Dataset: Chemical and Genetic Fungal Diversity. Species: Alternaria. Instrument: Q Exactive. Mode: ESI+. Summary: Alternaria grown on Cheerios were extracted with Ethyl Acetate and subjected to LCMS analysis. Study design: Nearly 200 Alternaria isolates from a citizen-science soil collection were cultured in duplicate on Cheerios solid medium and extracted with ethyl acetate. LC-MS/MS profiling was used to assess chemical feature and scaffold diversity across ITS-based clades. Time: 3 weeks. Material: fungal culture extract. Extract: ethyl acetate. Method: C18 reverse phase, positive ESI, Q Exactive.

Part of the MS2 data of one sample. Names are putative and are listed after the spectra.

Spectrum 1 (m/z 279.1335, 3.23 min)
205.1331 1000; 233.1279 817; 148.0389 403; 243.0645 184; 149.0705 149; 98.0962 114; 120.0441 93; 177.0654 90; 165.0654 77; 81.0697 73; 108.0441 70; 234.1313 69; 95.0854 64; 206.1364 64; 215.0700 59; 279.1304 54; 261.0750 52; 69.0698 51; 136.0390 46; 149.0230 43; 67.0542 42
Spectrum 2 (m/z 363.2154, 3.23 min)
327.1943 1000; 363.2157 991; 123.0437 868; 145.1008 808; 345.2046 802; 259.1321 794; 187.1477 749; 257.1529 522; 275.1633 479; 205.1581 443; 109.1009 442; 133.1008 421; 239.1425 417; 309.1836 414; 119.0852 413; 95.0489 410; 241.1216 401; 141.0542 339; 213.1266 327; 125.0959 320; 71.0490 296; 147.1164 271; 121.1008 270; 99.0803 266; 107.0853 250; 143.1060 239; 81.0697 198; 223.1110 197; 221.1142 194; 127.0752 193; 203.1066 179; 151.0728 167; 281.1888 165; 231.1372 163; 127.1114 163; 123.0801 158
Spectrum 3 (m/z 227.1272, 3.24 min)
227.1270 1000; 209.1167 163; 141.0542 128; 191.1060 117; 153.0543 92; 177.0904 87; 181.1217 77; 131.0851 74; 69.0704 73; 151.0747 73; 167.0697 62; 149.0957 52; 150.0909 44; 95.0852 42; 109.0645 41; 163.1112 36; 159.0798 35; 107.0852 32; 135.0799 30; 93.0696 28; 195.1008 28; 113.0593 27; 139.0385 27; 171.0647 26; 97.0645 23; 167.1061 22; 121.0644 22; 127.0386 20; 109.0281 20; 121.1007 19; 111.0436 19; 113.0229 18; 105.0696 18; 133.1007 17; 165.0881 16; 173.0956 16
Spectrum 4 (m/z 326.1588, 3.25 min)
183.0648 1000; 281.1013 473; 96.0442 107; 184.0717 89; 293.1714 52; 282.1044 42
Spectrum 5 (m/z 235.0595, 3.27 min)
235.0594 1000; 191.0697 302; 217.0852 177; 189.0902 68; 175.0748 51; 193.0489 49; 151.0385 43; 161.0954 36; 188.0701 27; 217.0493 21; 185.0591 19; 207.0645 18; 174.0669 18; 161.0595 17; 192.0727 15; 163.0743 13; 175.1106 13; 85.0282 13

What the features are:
1 (279.1335): Ion formula probably C14H19N2O4+. Estimated probability 0.69.
Peaks:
  m/z 279.1304 C14H19N2O4+ (precursor)
  m/z 233.1279 C13H17N2O2+ (loss of CH2O2)
  m/z 215.0700 C13H11O3+ (loss of CH8N2O)
  m/z 205.1331 C12H17N2O+ (loss of C2H2O3)
  m/z 177.0654 C9H9N2O2+
  m/z 165.0654 C8H9N2O2+
  m/z 149.0705 C8H9N2O+
  m/z 149.0230 C8H5O3+
  m/z 148.0389 C8H6NO2+
  m/z 136.0390 C7H6NO2+
  m/z 120.0441 C7H6NO+
  m/z 108.0441 C6H6NO+
  m/z 98.0962 C6H12N+
  m/z 95.0854 C7H11+
  m/z 81.0697 C6H9+
  m/z 69.0698 C5H9+
  m/z 67.0542 C5H7+
2 (363.2154): The ion is C21H31O5+.
Peaks:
  m/z 363.2157 C21H31O5+ (precursor)
  m/z 345.2046 C21H29O4+ (loss of H2O)
  m/z 327.1943 C21H27O3+ (loss of 2 H2O)
  m/z 309.1836 C21H25O2+ (loss of 3 H2O)
  m/z 281.1888 C20H25O+ (loss of CH6O4)
  m/z 275.1633 C17H23O3+ (loss of C4H8O2)
  m/z 259.1321 C16H19O3+
  m/z 257.1529 C17H21O2+
  m/z 231.1372 C15H19O2+
  m/z 213.1266 C15H17O+
  m/z 205.1581 C14H21O+
  m/z 203.1066 C13H15O2+
  m/z 187.1477 C14H19+
  m/z 147.1164 C11H15+
  m/z 145.1008 C11H13+
  m/z 143.1060 C8H15O2+
  m/z 141.0542 C7H9O3+
  m/z 133.1008 C10H13+
  m/z 127.1114 C8H15O+
  m/z 127.0752 C7H11O2+
  m/z 125.0959 C8H13O+
  m/z 123.0801 C8H11O+
  m/z 123.0437 C7H7O2+
  m/z 121.1008 C9H13+
  m/z 119.0852 C9H11+
  m/z 109.1009 C8H13+
  m/z 107.0853 C8H11+
  m/z 99.0803 C6H11O+
  m/z 95.0489 C6H7O+
  m/z 81.0697 C6H9+
  m/z 71.0490 C4H7O+
3 (227.1272): The ion is C12H19O4+.
Peaks:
  m/z 227.1270 C12H19O4+ (precursor)
  m/z 209.1167 C12H17O3+ (loss of H2O)
  m/z 195.1008 C11H15O3+ (loss of CH4O)
  m/z 191.1060 C12H15O2+ (loss of 2 H2O)
  m/z 181.1217 C11H17O2+ (loss of CH2O2)
  m/z 177.0904 C11H13O2+ (loss of CH6O2)
  m/z 173.0956 C12H13O+ (loss of 3 H2O)
  m/z 171.0647 C8H11O4+ (loss of C4H8)
  m/z 167.1061 C10H15O2+ (loss of C2H4O2)
  m/z 167.0697 C9H11O3+ (loss of C3H8O)
  m/z 163.1112 C11H15O+ (loss of CH2O2 + H2O)
  m/z 159.0798 C11H11O+ (loss of CH8O3)
  m/z 153.0543 C8H9O3+ (loss of C4H10O)
  m/z 151.0747 C9H11O2+ (loss of C3H8O2)
  m/z 149.0957 C10H13O+ (loss of C2H6O3)
  m/z 141.0542 C7H9O3+ (loss of C5H10O)
  m/z 139.0385 C7H7O3+ (loss of C5H12O)
  m/z 135.0799 C9H11O+ (loss of C3H8O3)
  m/z 133.1007 C10H13+ (loss of C2H6O4)
  m/z 131.0851 C10H11+ (loss of C2H8O4)
  m/z 127.0386 C6H7O3+
  m/z 121.1007 C9H13+
  m/z 121.0644 C8H9O+
  m/z 113.0593 C6H9O2+
  m/z 113.0229 C5H5O3+
  m/z 111.0436 C6H7O2+
  m/z 109.0645 C7H9O+
  m/z 109.0281 C6H5O2+
  m/z 107.0852 C8H11+
  m/z 105.0696 C8H9+
  m/z 97.0645 C6H9O+
  m/z 95.0852 C7H11+
  m/z 93.0696 C7H9+
  m/z 69.0704 C5H9+
4 (326.1588): The ion is C16H24NO6+.
Peaks:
  m/z 281.1013 C14H17O6+ (loss of C2H7N)
  m/z 183.0648 C9H11O4+
  m/z 96.0442 C5H6NO+
5 (235.0595): C12H11O5+; most likely C12H10O5 as [M+H]+. No structure assigned. Estimated probability 0.93.
Peaks:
  m/z 235.0594 C12H11O5+ (precursor)
  m/z 217.0493 C12H9O4+ (loss of H2O)
  m/z 207.0645 C11H11O4+ (loss of CO)
  m/z 193.0489 C10H9O4+ (loss of C2H2O)
  m/z 191.0697 C11H11O3+ (loss of CO2)
  m/z 163.0743 C10H11O2+ (loss of C2O3)
  m/z 161.0595 C10H9O2+ (loss of C2H2O3)
  m/z 151.0385 C8H7O3+ (loss of C4H4O2)
  m/z 85.0282 C4H5O2+
Possible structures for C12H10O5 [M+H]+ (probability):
  COc1ccc2c(CC(=O)O)cc(=O)oc2c1: 11%
  something else: 89%
